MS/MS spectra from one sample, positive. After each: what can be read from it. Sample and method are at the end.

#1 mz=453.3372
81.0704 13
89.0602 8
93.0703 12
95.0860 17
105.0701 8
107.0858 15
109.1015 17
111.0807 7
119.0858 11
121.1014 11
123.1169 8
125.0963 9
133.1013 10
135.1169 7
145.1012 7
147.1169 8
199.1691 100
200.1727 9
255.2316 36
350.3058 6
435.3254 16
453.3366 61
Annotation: Composition C30H45O3+; not identified further. Estimated probability 0.98. It comes off at 5.1 min.
Peak assignments: 81.0704: C6H9+; 93.0703: C7H9+; 95.0860: C7H11+; 105.0701: C8H9+; 107.0858: C8H11+; 109.1015: C8H13+; 111.0807: C7H11O+; 119.0858: C9H11+; 121.1014: C9H13+; 123.1169: C9H15+; 125.0963: C8H13O+; 133.1013: C10H13+; 135.1169: C10H15+; 145.1012: C11H13+; 147.1169: C11H15+; 199.1691: C12H23O2+; 255.2316: C16H31O2+; 435.3254: C30H43O2+; 453.3366: precursor

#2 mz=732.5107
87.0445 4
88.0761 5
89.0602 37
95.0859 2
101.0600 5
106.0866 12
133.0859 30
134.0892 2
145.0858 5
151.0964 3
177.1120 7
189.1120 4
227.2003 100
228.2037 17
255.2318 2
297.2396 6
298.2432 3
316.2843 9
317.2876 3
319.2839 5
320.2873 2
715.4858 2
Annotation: C35H74NO14+; most likely C35H70O14 as [M+NH4]+. No structure assigned. Estimated probability 0.95. It comes off at 5.2 min.
Peak assignments: 87.0445: C4H7O2+; 89.0602: C4H9O2+; 101.0600: C5H9O2+; 133.0859: C6H13O3+; 145.0858: C7H13O3+; 177.1120: C8H17O4+; 227.2003: C14H27O2+; 316.2843: C18H38NO3+; 319.2839: C18H39O4+
Possible structures for C35H70O14 [M+NH4]+ (probability): 0.06 CCCCCCCCCCCC(=O)OCCOCCOCCOCCOCCOCCOCCOCCOCCOCCOCC(O)CO (in silico); 0.05 CCCCCCCCCCCC(=O)OCCOCCOCCOCCOCCOCCOCC(O)COCCOCCOCCOCCO (in silico); 0.04 CCCCCCCCCCCC(=O)OCCOCC(O)COCCOCCOCCOCCOCCOCCOCCOCCOCCO (in silico); 0.85 something else

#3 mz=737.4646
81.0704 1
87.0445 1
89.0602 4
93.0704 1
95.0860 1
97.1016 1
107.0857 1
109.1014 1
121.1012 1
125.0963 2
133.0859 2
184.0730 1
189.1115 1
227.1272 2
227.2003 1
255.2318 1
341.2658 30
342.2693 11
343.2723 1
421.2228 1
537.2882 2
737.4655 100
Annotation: C35H70NaO14+; most likely C35H70O14 as [M+Na]+. No structure assigned. This ion alone may not settle the call. Estimated probability 0.91. It comes off at 5.2 min.
Peak assignments: 89.0602: C4H9O2+; 125.0963: C8H13O+; 133.0859: C6H13O3+; 227.1272: C12H19O4+; 227.2003: C14H27O2+; 341.2658: C18H38NaO4+; 537.2882: C23H46NaO12+; 737.4655: precursor

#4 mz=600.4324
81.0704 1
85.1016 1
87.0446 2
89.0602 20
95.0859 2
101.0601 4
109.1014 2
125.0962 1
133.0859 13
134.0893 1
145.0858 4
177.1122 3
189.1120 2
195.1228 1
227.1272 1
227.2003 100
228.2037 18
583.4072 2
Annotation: C29H62NO11+; most likely C29H58O11 as [M+NH4]+. No structure assigned. Estimated probability 0.98. It comes off at 5.2 min.
Peak assignments: 89.0602: C4H9O2+; 101.0601: C5H9O2+; 133.0859: C6H13O3+; 145.0858: C7H13O3+; 227.2003: C14H27O2+
Possible structures for C29H58O11 [M+NH4]+ (probability): 0.05 CCCCCCCCCCCC(=O)OCCOCCOCCOCCOCC(O)COCCOCCOCCO (in silico); 0.04 CCCCCCCCCCCC(=O)OCCOCC(O)COCCOCCOCCOCCOCCOCCO (in silico); 0.03 CCCCCCCCCCCC(=O)OCCOCCOCCOCCOCCOCCOCCOCC(O)CO (in silico); 0.03 CCCCCCCCCCCC(=O)OCCOCCOCCOCC(O)COCCOCCOCCOCCO (in silico); 0.85 something else

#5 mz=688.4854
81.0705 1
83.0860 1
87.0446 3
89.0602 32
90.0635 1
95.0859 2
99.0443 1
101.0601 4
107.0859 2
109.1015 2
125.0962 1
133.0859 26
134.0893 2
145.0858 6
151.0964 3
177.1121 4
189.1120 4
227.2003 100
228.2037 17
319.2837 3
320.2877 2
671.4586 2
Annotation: C33H70NO13+; most likely C33H66O13 as [M+NH4]+. No structure assigned. Estimated probability 0.98. It comes off at 5.2 min.
Peak assignments: 89.0602: C4H9O2+; 101.0601: C5H9O2+; 133.0859: C6H13O3+; 145.0858: C7H13O3+; 177.1121: C8H17O4+; 227.2003: C14H27O2+
Possible structures for C33H66O13 [M+NH4]+ (probability): 0.09 CCCCCCCCCCCC(=O)OCCOCCOCCOCCOCCOCC(O)COCCOCCOCCOCCO (in silico); 0.05 CCCCCCCCCCCC(=O)OCCOCCOCCOCCOCCOCCOCCOCCOCCOCC(O)CO (in silico); 0.86 something else

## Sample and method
Organism or sample type: Homo sapiens
Acquired on: Q Exactive
Preparation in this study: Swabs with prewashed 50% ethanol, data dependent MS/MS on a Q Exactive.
Material: skin or object surface swab
Extract: 50% ethanol swab
Project: MS Group 4 Person 4.1 through 4.4
